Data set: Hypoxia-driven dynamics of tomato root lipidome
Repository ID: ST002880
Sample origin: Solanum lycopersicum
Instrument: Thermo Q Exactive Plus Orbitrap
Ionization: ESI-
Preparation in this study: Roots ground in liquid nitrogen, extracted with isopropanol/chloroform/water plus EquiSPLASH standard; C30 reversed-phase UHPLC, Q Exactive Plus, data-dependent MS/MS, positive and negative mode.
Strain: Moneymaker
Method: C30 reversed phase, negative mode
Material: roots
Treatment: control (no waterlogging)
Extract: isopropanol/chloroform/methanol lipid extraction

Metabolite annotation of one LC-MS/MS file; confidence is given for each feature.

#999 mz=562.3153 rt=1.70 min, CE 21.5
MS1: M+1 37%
242.0796 / 34, 277.2173 / 814 <C18H29O2->, 502.2943 / 999 <C25H45NO7P->
Assignment: lysophosphatidylcholine; LPC 18:3; C26H48NO7P; [M+HCOO]-.

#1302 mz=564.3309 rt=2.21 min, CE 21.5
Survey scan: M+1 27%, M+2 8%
56.0357 / 56, 279.2330 / 652 <C18H31O2->, 504.3098 / 999 <C25H47NO7P->
Assignment: [M+HCOO]- of LPC 18:2, C26H50NO7P (rule-based lipid annotation). The chain is known only by its carbons and double bonds.

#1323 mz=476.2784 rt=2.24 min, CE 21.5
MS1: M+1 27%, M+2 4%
52.9210 / 24, 196.0375 / 36, 214.0479 / 29, 279.2330 / 999 <C18H31O2->, 476.2783 / 434 <precursor>
Assignment: C23H43NO7P-; most likely C23H44NO7P as [M-H]-. No structure assigned. Likely class: Glycerophospholipids. Confidence 1.00.

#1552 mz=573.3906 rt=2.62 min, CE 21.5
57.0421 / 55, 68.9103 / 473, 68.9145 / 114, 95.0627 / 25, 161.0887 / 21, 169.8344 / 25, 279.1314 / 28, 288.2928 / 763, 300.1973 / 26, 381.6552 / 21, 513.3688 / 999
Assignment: No confident match or formula.

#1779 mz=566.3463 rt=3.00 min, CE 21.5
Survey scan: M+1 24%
71.0495 / 59 <C4H7O->, 71.0537 / 63, 71.0567 / 47, 84.8843 / 22, 107.0716 / 24, 124.8969 / 31, 174.1363 / 26, 254.3140 / 27, 270.8680 / 36, 281.2487 / 528 <C18H33O2->, 502.5238 / 28, 506.3254 / 999 <C25H49NO7P->
Assignment: Level 3: LPC 18:1 | C26H52NO7P | [M+HCOO]-. The chain is known only by its carbons and double bonds.

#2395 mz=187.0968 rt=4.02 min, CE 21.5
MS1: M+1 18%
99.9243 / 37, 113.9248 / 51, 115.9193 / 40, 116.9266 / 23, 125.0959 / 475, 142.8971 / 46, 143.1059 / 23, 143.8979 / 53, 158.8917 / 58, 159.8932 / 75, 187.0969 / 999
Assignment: Not annotated.

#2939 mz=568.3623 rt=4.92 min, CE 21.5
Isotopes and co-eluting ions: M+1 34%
283.2644 / 302 <C18H35O2->, 283.2929 / 25, 355.7106 / 49, 387.7017 / 43, 508.3408 / 999 <C25H51NO7P->
Assignment: lysophosphatidylcholine; LPC 18:0; C26H54NO7P; [M+HCOO]-. The spectrum gives chain length, not branching or attachment site.

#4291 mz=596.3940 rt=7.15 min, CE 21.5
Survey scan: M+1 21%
55.0390 / 41, 64.9606 / 37, 158.9743 / 66, 243.0301 / 30, 280.1779 / 36, 311.2950 / 260 <C20H39O2->, 468.5308 / 41, 491.1980 / 37, 536.3717 / 999 <C27H55NO7P->
Assignment: lysophosphatidylcholine; LPC 20:0; C28H58NO7P; [M+HCOO]-. The spectrum gives chain length, not branching or attachment site.

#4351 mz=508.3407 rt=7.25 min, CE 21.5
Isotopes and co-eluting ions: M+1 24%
196.0374 / 84 <C5H11NO5P->, 311.2957 / 943 <C20H39O2->, 508.3406 / 999 <precursor>
Assignment: LPE 20:0, C25H52NO7P, [M-H]-; lysophosphatidylethanolamine by its class-specific fragments. The spectrum gives chain length, not branching or attachment site.

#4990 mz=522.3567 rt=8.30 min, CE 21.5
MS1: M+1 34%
58.0409 / 48, 95.0611 / 21, 96.9279 / 19, 148.0707 / 19, 196.0376 / 83 <C5H11NO5P->, 224.9444 / 19, 306.1264 / 20, 325.3116 / 889 <C21H41O2->, 522.3568 / 999 <precursor>
Assignment: Lipid: LPE 21:0 (C26H54NO7P, [M-H]-). Branching and the place of the chain on the backbone are not determined.

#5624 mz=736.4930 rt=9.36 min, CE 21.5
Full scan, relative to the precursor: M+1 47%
152.9948 / 93, 277.2174 / 804 <C18H29O2->, 279.2331 / 784 <C18H31O2->, 456.2531 / 29, 458.2678 / 35 <C23H41NO6P->, 736.4929 / 999 <precursor>
Assignment: C41H71NO8P-; most likely C41H72NO8P as [M-H]-. No structure assigned. Likely class: Glycerophospholipids. Confidence 1.00.

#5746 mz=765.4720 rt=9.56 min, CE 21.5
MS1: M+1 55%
77.9036 / 23, 85.0544 / 47, 152.9949 / 71 <C3H6O5P->, 162.8955 / 26, 277.2173 / 999 <C18H29O2->, 281.0380 / 26, 315.8552 / 27, 409.3161 / 27, 413.2131 / 44 <C28H29O3->, 442.1289 / 36, 487.2510 / 31, 505.2580 / 59 <C24H42O9P->, 765.4711 / 779 <precursor>
Assignment: Head-group and chain ions give phosphatidylglycerol (or its isomer BMP): PG 18:3_18:3, C42H71O10P, [M-H]-.

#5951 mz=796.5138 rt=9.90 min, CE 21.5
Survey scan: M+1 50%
160.1157 / 22, 168.0422 / 32, 249.1861 / 323 <C16H25O2->, 251.2016 / 280 <C16H27O2->, 277.2177 / 370 <C18H29O2->, 279.2332 / 475 <C18H31O2->, 296.7278 / 23, 474.2612 / 37, 736.4930 / 999 <C41H71NO8P->
Assignment: Lipid: PC 34:5 (C42H74NO8P, [M+HCOO]-).

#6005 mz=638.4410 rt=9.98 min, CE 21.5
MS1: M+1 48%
71.0511 / 64 <C4H7O->, 71.0560 / 42, 71.0590 / 31, 353.3429 / 260 <C23H45O2->, 578.4191 / 999 <C30H61NO7P->, 608.4129 / 21
Assignment: [M+HCOO]- of LPC 23:0, C31H64NO7P (rule-based lipid annotation). The spectrum gives chain length, not branching or attachment site.

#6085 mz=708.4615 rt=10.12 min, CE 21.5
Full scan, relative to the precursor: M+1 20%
71.0494 / 120 <C4H7O->, 71.0548 / 226, 71.0583 / 147, 112.0146 / 75, 210.0742 / 71, 249.1860 / 285 <C16H25O2->, 251.2015 / 999 <C16H27O2->, 277.2180 / 998 <C18H29O2->, 279.2330 / 757 <C18H31O2->, 347.2159 / 75, 356.4014 / 60, 369.8794 / 68, 518.5485 / 80, 708.4624 / 637 <precursor>
Assignment: C39H67NO8P-; most likely C39H68NO8P as [M-H]-. No structure assigned. Likely class: Glycerophospholipids. Confidence 0.97.

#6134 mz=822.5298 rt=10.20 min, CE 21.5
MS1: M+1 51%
277.2174 / 999 <C18H29O2->, 502.2943 / 66 <C25H45NO7P->, 762.5087 / 719 <C43H73NO8P->
Assignment: phosphatidylcholine; PC 18:3_18:3; C44H76NO8P; [M+HCOO]-. Double-bond positions are not determined.

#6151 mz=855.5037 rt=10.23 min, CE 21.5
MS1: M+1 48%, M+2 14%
70.0494 / 8, 70.0536 / 18, 78.9573 / 5, 95.0523 / 12, 95.0590 / 56, 152.9948 / 11, 223.0011 / 11 <C6H8O7P->, 241.0118 / 61 <C6H10O8P->, 277.2179 / 38 <C18H29O2->, 279.2337 / 34 <C18H31O2->, 297.0374 / 7 <C9H14O9P->, 413.2100 / 39 <C21H34O6P->, 415.2254 / 39 <C21H36O6P->, 575.2626 / 37 <C27H44O11P->, 577.2784 / 32 <C27H46O11P->, 593.2704 / 6, 855.5034 / 999 <precursor>
Assignment: Level 3: PI 18:2_18:3 | C45H77O13P | [M-H]-. Double-bond positions are not determined.

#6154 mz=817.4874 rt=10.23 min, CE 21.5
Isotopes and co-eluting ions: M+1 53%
65.8818 / 8, 70.0610 / 83, 125.0961 / 11, 152.9948 / 13, 241.0117 / 57 <C6H10O8P->, 241.2174 / 33 <C15H29O2->, 277.2163 / 40 <C18H29O2->, 293.8210 / 10, 297.0388 / 13 <C9H14O9P->, 306.2166 / 8, 377.2091 / 60 <C18H34O6P->, 539.2641 / 42 <C24H44O11P->, 539.3555 / 16, 708.4902 / 9, 817.4874 / 999 <precursor>
Assignment: Lipid: PI 15:0_18:3 (C42H75O13P, [M-H]-).

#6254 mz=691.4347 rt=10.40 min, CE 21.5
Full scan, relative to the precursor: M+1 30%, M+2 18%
78.9576 / 175, 152.9948 / 333, 160.0197 / 21, 277.2174 / 999 <C18H29O2->, 413.2101 / 842 <C21H34O6P->, 431.2201 / 297 <C21H36O7P->, 563.3153 / 25, 691.4363 / 392 <precursor>
Assignment: Lipid: PA 18:3_18:3 (C39H65O8P, [M-H]-). Double-bond positions are not determined.

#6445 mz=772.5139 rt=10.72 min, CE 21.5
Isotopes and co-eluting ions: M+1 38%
227.2013 / 278 <C14H27O2->, 277.2174 / 869 <C18H29O2->, 452.2780 / 77 <C21H43NO7P->, 712.4930 / 999 <C39H71NO8P->
Assignment: Lipid: PC 14:0_18:3 (C40H74NO8P, [M+HCOO]-). Double-bond positions are not determined.

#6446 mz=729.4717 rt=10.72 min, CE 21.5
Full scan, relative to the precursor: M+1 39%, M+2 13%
81.0546 / 50, 129.8606 / 17, 152.9948 / 56, 200.8578 / 19, 241.2169 / 293 <C15H29O2->, 277.2175 / 534 <C18H29O2->, 287.2363 / 19, 336.2196 / 21, 377.2097 / 32 <C18H34O6P->, 446.7971 / 17, 451.2484 / 26, 469.2555 / 28, 482.6604 / 17, 599.9814 / 23, 671.8954 / 21, 716.9886 / 20, 729.4714 / 999 <precursor>
Assignment: Fragments are those of a phosphatidylglycerol (or its isomer BMP). Mass fits PG 15:0_18:3, C39H71O10P, as [M-H]-. Chain lengths come from the fragments; sn-positions and double-bond positions are open.

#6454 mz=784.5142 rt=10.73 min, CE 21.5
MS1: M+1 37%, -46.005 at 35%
71.0511 / 234 <C4H7O->, 71.0557 / 135, 71.0588 / 103, 73.9650 / 59, 158.9750 / 71, 172.9855 / 66 <C2H6O7P->, 239.2015 / 303 <C15H27O2->, 277.2182 / 948 <C18H29O2->, 344.3970 / 65, 724.4907 / 999 <C40H71NO8P->, 780.1837 / 75
Assignment: Lipid: PC 15:1_18:3 (C41H74NO8P, [M+HCOO]-). Chain lengths come from the fragments; sn-positions and double-bond positions are open.

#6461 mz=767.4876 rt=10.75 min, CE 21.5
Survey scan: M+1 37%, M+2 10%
152.9948 / 78, 171.0051 / 17, 277.2175 / 499 <C18H29O2->, 279.2331 / 580 <C18H31O2->, 413.2098 / 30 <C21H34O6P->, 415.2261 / 23 <C21H36O6P->, 487.2472 / 19, 489.2628 / 18, 505.2544 / 28, 507.2743 / 23, 767.4875 / 999 <precursor>
Assignment: Level 3: PG 18:2_18:3 | C42H73O10P | [M-H]-. Chain lengths come from the fragments; sn-positions and double-bond positions are open.

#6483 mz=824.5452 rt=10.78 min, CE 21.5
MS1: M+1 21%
84.9493 / 64, 218.9978 / 28, 277.1869 / 46, 277.2173 / 827 <C18H29O2->, 279.2328 / 451 <C18H31O2->, 504.3101 / 83 <C25H47NO7P->, 597.9730 / 31, 764.3895 / 59, 764.5236 / 999 <C43H75NO8P->, 764.6621 / 58
Assignment: Lipid: PC 18:2_18:3 (C44H78NO8P, [M+HCOO]-).

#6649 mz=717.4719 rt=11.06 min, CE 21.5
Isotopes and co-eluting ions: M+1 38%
152.9947 / 70, 227.2014 / 89 <C14H27O2->, 253.2173 / 731 <C16H29O2->, 279.2324 / 90 <C18H31O2->, 389.2091 / 42 <C19H34O6P->, 463.2492 / 30, 717.4711 / 999 <precursor>
Assignment: Head-group and chain ions give phosphatidylglycerol (or its isomer BMP): PG 16:1_16:1, C38H71O10P, [M-H]-. Double-bond positions are not determined.

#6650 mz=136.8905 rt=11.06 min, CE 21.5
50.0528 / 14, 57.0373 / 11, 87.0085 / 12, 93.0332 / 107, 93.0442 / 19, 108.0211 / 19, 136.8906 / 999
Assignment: Unknown.

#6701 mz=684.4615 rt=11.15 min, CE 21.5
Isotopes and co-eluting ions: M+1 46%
227.2013 / 313 <C14H27O2->, 251.2012 / 28, 277.2174 / 999 <C18H29O2->, 424.2465 / 81 <C19H39NO7P->, 684.4610 / 332 <precursor>
Assignment: phosphatidylethanolamine; PE 14:0_18:3; C37H68NO8P; [M-H]-.

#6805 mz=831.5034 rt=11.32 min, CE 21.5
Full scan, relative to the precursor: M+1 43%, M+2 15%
152.9947 / 9, 223.0003 / 9 <C6H8O7P->, 241.0117 / 63 <C6H10O8P->, 255.2328 / 32 <C16H31O2->, 277.2171 / 33 <C18H29O2->, 297.0370 / 6, 391.2256 / 62 <C19H36O6P->, 413.2109 / 10 <C21H34O6P->, 553.2786 / 51 <C25H46O11P->, 571.2897 / 8 <C25H48O12P->, 575.2624 / 11 <C27H44O11P->, 831.5036 / 999 <precursor>
Assignment: PI 16:0_18:3, C43H77O13P, [M-H]-; phosphatidylinositol by its class-specific fragments.

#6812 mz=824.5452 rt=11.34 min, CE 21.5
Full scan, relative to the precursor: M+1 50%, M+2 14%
84.9497 / 55, 277.2174 / 687 <C18H29O2->, 279.2330 / 691 <C18H31O2->, 502.2941 / 47 <C25H45NO7P->, 504.3096 / 45 <C25H47NO7P->, 764.5238 / 999 <C43H75NO8P->
Assignment: Fragments are those of a phosphatidylcholine. Mass fits PC 18:2_18:3, C44H78NO8P, as [M+HCOO]-.
